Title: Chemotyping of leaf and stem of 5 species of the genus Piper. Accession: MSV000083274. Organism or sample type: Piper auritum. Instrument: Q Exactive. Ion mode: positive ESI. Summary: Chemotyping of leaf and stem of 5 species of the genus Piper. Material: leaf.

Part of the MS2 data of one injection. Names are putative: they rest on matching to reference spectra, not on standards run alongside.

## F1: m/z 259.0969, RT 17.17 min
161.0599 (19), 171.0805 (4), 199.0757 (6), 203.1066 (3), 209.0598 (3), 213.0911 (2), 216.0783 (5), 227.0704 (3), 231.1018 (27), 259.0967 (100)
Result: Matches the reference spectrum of Yangonin. Formula C15H14O4, ion [M+H]+, structure COc1ccc(C=Cc2cc(OC)cc(=O)o2)cc1. A positional isomer or stereoisomer could give the same spectrum. (Kavalactones).
Peak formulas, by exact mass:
259.0967: precursor
231.1018: C14H15O3+ (loss of CO)
227.0704: C14H11O3+ (loss of CH4O)
216.0783: C13H12O3+•
213.0911: C14H13O2+ (loss of CH2O2)
209.0598: C14H9O2+ (loss of CH6O2)
203.1066: C13H15O2+ (loss of C2O2)
199.0757: C13H11O2+ (loss of C2H4O2)
171.0805: C12H11O+ (loss of C3H4O3)
161.0599: C10H9O2+ (loss of C5H6O2)

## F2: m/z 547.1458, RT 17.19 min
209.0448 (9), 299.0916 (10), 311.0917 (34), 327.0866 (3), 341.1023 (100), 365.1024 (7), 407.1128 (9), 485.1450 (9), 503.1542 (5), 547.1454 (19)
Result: Likely formula C26H26O13 ([M+H]+, ion C26H27O13+). Class: Flavonoids. Estimated probability 0.99.
Peak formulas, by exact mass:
547.1454: precursor
503.1542: C25H27O11+ (loss of CO2)
485.1450: C25H25O10+ (loss of CH2O3)
407.1128: C23H19O7+
365.1024: C21H17O6+
341.1023: C19H17O6+
311.0917: C18H15O5+
299.0916: C17H15O5+
209.0448: C10H9O5+

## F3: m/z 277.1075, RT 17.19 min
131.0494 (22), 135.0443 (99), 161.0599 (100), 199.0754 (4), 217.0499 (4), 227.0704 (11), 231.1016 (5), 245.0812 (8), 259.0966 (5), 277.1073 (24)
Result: Neutral formula C15H16O5 ([M+H]+); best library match 7,8-dihydromethysticin, SMILES COC1=CC(=O)OC(CCc2ccc3c(c2)OCO3)C1.
Peak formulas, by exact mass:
277.1073: precursor
259.0966: C15H15O4+ (loss of H2O)
245.0812: C14H13O4+ (loss of CH4O)
231.1016: C14H15O3+ (loss of CH2O2)
227.0704: C14H11O3+ (loss of CH6O2)
217.0499: C12H9O4+ (loss of C3H8O)
199.0754: C13H11O2+ (loss of C2H6O3)
161.0599: C10H9O2+
135.0443: C8H7O2+ methylenedioxybenzyl or methoxybenzoyl
131.0494: C9H7O+

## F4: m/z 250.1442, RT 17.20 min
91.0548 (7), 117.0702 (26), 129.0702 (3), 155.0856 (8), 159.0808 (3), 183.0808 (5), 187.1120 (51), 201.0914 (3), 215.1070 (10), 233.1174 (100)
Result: Ion formula C14H20NO3+; adduct and structure open. Estimated probability 1.00.
Peak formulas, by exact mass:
233.1174: C14H17O3+ (loss of NH3)
215.1070: C14H15O2+ (loss of H2O + NH3)
187.1120: C13H15O+ (loss of CH5NO2)
183.0808: C13H11O+ (loss of CH9NO2)
155.0856: C12H11+ (loss of C2H9NO3)
117.0702: C9H9+
91.0548: C7H7+

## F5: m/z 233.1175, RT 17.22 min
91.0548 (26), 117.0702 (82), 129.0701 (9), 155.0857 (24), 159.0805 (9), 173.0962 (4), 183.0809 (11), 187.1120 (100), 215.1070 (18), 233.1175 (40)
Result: C14H16O3, seen as [M+H]+. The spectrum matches Dihydrokavain, COC1=CC(=O)OC(CCc2ccccc2)C1 (MSI level 2). Co-elutes with F4, which gives this ion as a fragment: possibly formed in the source.
Peak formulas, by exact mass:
233.1175: precursor
215.1070: C14H15O2+ (loss of H2O)
187.1120: C13H15O+ (loss of CH2O2)
183.0809: C13H11O+ (loss of CH6O2)
173.0962: C12H13O+ (loss of C2H4O2)
159.0805: C11H11O+ (loss of C3H6O2)
155.0857: C12H11+ (loss of C2H6O3)
129.0701: C10H9+
117.0702: C9H9+
91.0548: C7H7+ benzyl/tropylium

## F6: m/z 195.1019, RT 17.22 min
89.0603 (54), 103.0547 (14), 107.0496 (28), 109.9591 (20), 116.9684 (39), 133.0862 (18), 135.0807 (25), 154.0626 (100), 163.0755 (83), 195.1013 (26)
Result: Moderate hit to 4-Allyl-2,6-dimethoxyphenol, C=CCc1cc(OC)c(O)c(OC)c1; C11H14O3 as [M+H]+. The formula is firmer than the structure. Class: Benzenoids > Phenols.
Peak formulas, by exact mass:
195.1013: precursor
163.0755: C10H11O2+ (loss of CH4O)
154.0626: C8H10O3+•
135.0807: C9H11O+ (loss of C2H4O2)
107.0496: C7H7O+ (loss of C4H8O2)
103.0547: C8H7+ (loss of C3H8O3)

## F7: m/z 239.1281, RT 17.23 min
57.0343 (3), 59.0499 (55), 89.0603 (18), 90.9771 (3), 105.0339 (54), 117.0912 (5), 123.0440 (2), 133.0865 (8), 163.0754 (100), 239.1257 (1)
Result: Likely formula C13H18O4 ([M+H]+, ion C13H19O4+). Estimated probability 0.97.
Peak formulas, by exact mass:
239.1257: precursor
163.0754: C10H11O2+ (loss of C3H8O2)
133.0865: C6H13O3+
117.0912: C6H13O2+
105.0339: C7H5O+
89.0603: C4H9O2+
59.0499: C3H7O+
Chance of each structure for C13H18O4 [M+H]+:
2-[2-(2-methoxyethoxy)ethoxy]-1-phenylethanone, COCCOCCOCC(=O)c1ccccc1: 0.14
1-(2-hydroxypropoxy)propan-2-yl benzoate, CC(O)COCC(C)OC(=O)c1ccccc1: 0.09
other: 0.77

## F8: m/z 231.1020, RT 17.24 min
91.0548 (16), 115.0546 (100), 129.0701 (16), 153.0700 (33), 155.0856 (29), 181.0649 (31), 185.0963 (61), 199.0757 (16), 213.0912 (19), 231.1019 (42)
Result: Kawain, C14H14O3, [M+H]+, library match (level 2). SMILES COC1=CC(=O)OC(C=Cc2ccccc2)C1 Stereochemistry is not determined.
Peak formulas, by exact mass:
231.1019: precursor
213.0912: C14H13O2+ (loss of H2O)
199.0757: C13H11O2+ (loss of CH4O)
185.0963: C13H13O+ (loss of CH2O2)
181.0649: C13H9O+ (loss of CH6O2)
155.0856: C12H11+ (loss of C2H4O3)
153.0700: C12H9+ (loss of C2H6O3)
129.0701: C10H9+
115.0546: C9H7+
91.0548: C7H7+ benzyl/tropylium

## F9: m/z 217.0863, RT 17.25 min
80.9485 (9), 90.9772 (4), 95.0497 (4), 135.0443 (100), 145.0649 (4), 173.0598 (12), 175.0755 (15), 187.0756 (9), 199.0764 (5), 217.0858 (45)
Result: Ion formula C13H13O3+; adduct and structure open. Class: Benzodioxoles. Estimated probability 1.00.
Peak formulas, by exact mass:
217.0858: precursor
199.0764: C13H11O2+ (loss of H2O)
187.0756: C12H11O2+ (loss of CH2O)
175.0755: C11H11O2+ (loss of C2H2O)
173.0598: C11H9O2+ (loss of C2H4O)
135.0443: C8H7O2+ (loss of C5H6O)
95.0497: C6H7O+

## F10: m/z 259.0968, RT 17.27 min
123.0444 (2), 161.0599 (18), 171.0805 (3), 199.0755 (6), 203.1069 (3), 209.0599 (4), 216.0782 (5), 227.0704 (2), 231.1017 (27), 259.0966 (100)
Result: Level 2: Yangonin | C15H14O4 | [M+H]+ | COc1ccc(C=Cc2cc(OC)cc(=O)o2)cc1. Belongs to Phenylpropanoids and polyketides > Kavalactones.
Peak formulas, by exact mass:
259.0966: precursor
231.1017: C14H15O3+ (loss of CO)
227.0704: C14H11O3+ (loss of CH4O)
216.0782: C13H12O3+•
209.0599: C14H9O2+ (loss of CH6O2)
203.1069: C13H15O2+ (loss of C2O2)
199.0755: C13H11O2+ (loss of C2H4O2)
171.0805: C12H11O+ (loss of C3H4O3)
161.0599: C10H9O2+ (loss of C5H6O2)
123.0444: C7H7O2+

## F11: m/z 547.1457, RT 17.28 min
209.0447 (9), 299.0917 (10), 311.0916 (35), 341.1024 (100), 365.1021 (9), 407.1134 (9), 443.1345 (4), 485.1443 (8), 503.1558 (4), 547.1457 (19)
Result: Likely formula C26H26O13 ([M+H]+, ion C26H27O13+). Class: Flavonoids. Estimated probability 0.99.
Peak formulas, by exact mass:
547.1457: precursor
503.1558: C25H27O11+ (loss of CO2)
485.1443: C25H25O10+ (loss of CH2O3)
407.1134: C23H19O7+
365.1021: C21H17O6+
341.1024: C19H17O6+
311.0916: C18H15O5+
299.0917: C17H15O5+
209.0447: C10H9O5+

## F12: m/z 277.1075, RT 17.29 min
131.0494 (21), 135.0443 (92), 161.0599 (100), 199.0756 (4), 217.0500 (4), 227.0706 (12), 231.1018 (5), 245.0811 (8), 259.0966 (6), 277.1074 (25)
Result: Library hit: 7,8-dihydromethysticin; C15H16O5; [M+H]+; COC1=CC(=O)OC(CCc2ccc3c(c2)OCO3)C1.
Peak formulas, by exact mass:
277.1074: precursor
259.0966: C15H15O4+ (loss of H2O)
245.0811: C14H13O4+ (loss of CH4O)
231.1018: C14H15O3+ (loss of CH2O2)
227.0706: C14H11O3+ (loss of CH6O2)
217.0500: C12H9O4+ (loss of C3H8O)
199.0756: C13H11O2+ (loss of C2H6O3)
161.0599: C10H9O2+
135.0443: C8H7O2+ methylenedioxybenzyl or methoxybenzoyl
131.0494: C9H7O+

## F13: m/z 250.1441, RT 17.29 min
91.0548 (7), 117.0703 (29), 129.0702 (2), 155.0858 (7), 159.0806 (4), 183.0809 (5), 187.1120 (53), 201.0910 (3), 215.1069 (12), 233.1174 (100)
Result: Ion formula C14H20NO3+; adduct and structure open. Class: Kavalactones. Estimated probability 1.00.
Peak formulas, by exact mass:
233.1174: C14H17O3+ (loss of NH3)
215.1069: C14H15O2+ (loss of H2O + NH3)
187.1120: C13H15O+ (loss of CH5NO2)
183.0809: C13H11O+ (loss of CH9NO2)
155.0858: C12H11+ (loss of C2H9NO3)
117.0703: C9H9+
91.0548: C7H7+

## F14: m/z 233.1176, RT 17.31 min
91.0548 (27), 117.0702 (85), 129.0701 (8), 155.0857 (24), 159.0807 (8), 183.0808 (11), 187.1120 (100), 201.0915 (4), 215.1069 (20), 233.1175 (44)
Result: Level 2: Dihydrokavain | C14H16O3 | [M+H]+ | C1(OC)=CC(=O)OC(CCc2ccccc2)C1. Compound class: Kavalactones. May be an in-source fragment of F13.
Peak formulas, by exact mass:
233.1175: precursor
215.1069: C14H15O2+ (loss of H2O)
201.0915: C13H13O2+ (loss of CH4O)
187.1120: C13H15O+ (loss of CH2O2)
183.0808: C13H11O+ (loss of CH6O2)
159.0807: C11H11O+ (loss of C3H6O2)
155.0857: C12H11+ (loss of C2H6O3)
129.0701: C10H9+
117.0702: C9H9+
91.0548: C7H7+ benzyl/tropylium

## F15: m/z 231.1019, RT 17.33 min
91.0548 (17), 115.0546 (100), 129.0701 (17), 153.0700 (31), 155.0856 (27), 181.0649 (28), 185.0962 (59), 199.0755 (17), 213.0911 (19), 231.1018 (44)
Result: Kawain, C14H14O3, [M+H]+, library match (level 2). SMILES COC1=CC(=O)OC(C=Cc2ccccc2)C1. Class: Kavalactones. Possibly an in-source product of F10.
Peak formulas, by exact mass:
231.1018: precursor
213.0911: C14H13O2+ (loss of H2O)
199.0755: C13H11O2+ (loss of CH4O)
185.0962: C13H13O+ (loss of CH2O2)
181.0649: C13H9O+ (loss of CH6O2)
155.0856: C12H11+ (loss of C2H4O3)
153.0700: C12H9+ (loss of C2H6O3)
129.0701: C10H9+
115.0546: C9H7+
91.0548: C7H7+ benzyl/tropylium

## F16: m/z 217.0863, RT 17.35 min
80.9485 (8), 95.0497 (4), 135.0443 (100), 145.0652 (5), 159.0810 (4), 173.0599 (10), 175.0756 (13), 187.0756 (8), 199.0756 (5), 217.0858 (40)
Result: Ion formula C13H13O3+; adduct and structure open. Class: Benzodioxoles. Estimated probability 1.00.
Peak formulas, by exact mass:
217.0858: precursor
199.0756: C13H11O2+ (loss of H2O)
187.0756: C12H11O2+ (loss of CH2O)
175.0756: C11H11O2+ (loss of C2H2O)
173.0599: C11H9O2+ (loss of C2H4O)
159.0810: C11H11O+ (loss of C2H2O2)
145.0652: C10H9O+ (loss of C3H4O2)
135.0443: C8H7O2+ (loss of C5H6O)
95.0497: C6H7O+

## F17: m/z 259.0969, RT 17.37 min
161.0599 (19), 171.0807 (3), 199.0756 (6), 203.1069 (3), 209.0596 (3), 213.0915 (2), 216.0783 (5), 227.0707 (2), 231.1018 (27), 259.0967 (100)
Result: [M+H]+, C15H14O4, COc1ccc(C=Cc2cc(OC)cc(=O)o2)cc1, Yangonin [level 2]. Class: Kavalactones.
Peak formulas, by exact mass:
259.0967: precursor
231.1018: C14H15O3+ (loss of CO)
227.0707: C14H11O3+ (loss of CH4O)
216.0783: C13H12O3+•
213.0915: C14H13O2+ (loss of CH2O2)
209.0596: C14H9O2+ (loss of CH6O2)
203.1069: C13H15O2+ (loss of C2O2)
199.0756: C13H11O2+ (loss of C2H4O2)
171.0807: C12H11O+ (loss of C3H4O3)
161.0599: C10H9O2+ (loss of C5H6O2)

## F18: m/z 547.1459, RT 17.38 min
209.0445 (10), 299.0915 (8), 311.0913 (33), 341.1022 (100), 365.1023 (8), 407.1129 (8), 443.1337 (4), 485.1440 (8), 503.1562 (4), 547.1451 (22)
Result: Likely formula C26H26O13 ([M+H]+, ion C26H27O13+). Class: Flavonoids. Estimated probability 0.99.
Peak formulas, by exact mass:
547.1451: precursor
485.1440: C25H25O10+ (loss of CH2O3)
407.1129: C23H19O7+
365.1023: C21H17O6+
341.1022: C19H17O6+
311.0913: C18H15O5+
299.0915: C17H15O5+
209.0445: C10H9O5+

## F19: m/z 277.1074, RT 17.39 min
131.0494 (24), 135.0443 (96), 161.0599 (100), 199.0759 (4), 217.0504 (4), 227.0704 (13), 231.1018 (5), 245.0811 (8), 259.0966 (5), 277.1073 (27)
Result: 7,8-dihydromethysticin, C15H16O5, [M+H]+, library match (level 2). SMILES COC1=CC(=O)OC(CCc2ccc3c(c2)OCO3)C1. Compound class: Phenylpropanoids and polyketides / Kavalactones.
Peak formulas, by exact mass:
277.1073: precursor
259.0966: C15H15O4+ (loss of H2O)
245.0811: C14H13O4+ (loss of CH4O)
231.1018: C14H15O3+ (loss of CH2O2)
227.0704: C14H11O3+ (loss of CH6O2)
217.0504: C12H9O4+ (loss of C3H8O)
199.0759: C13H11O2+ (loss of C2H6O3)
161.0599: C10H9O2+
135.0443: C8H7O2+ methylenedioxybenzyl or methoxybenzoyl
131.0494: C9H7O+

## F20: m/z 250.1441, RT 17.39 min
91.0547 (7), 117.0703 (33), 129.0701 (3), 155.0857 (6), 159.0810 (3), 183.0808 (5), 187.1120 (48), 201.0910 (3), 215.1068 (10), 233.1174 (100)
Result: Ion formula C14H20NO3+; adduct and structure open. Class: Kavalactones. Estimated probability 1.00.
Peak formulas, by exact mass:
233.1174: C14H17O3+ (loss of NH3)
215.1068: C14H15O2+ (loss of H2O + NH3)
187.1120: C13H15O+ (loss of CH5NO2)
183.0808: C13H11O+ (loss of CH9NO2)
155.0857: C12H11+ (loss of C2H9NO3)
117.0703: C9H9+
91.0547: C7H7+
